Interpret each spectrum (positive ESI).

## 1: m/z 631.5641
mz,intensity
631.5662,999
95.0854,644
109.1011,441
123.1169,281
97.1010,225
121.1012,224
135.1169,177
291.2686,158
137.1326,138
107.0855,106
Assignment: Fragments: 123.1169 C9H15+, 109.1011 C8H13+, 97.1010 C7H13+, 95.0854 C7H11+. Tentative composition C41H75O4+. It comes off at 3190 s.

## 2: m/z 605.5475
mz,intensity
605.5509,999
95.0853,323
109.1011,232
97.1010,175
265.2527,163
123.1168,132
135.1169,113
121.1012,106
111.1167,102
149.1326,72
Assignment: Assigned ions: 265.2527 C18H33O+, 109.1011 C8H13+, 97.1010 C7H13+, 95.0853 C7H11+. The ion is C39H73O4+. Likely class: Glycerolipids. Estimated probability 1.00. It comes off at 3197 s.

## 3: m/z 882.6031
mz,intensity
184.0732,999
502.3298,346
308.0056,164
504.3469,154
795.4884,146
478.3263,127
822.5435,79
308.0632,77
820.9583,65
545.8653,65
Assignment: Fragment formulas: 822.5435 C49H77NO7P+, 184.0732 C5H15NO4P+. Level 3: PC 44:10 | C52H84NO8P | [M+H]+. It comes off at 3203 s.

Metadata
Organism: Homo sapiens
Acquired on: LTQ Orbitrap Velos
Preparation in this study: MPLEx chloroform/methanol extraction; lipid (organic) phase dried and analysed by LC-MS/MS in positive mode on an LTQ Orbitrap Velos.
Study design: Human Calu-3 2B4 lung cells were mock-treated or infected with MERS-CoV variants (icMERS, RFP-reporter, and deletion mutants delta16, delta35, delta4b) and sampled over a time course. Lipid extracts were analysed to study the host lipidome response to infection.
This injection: treatment: MERS-CoV delta16 mutant infection; material: Calu-3 2B4 cells; method: lipidomics, positive mode; time: 0 hours
Dataset: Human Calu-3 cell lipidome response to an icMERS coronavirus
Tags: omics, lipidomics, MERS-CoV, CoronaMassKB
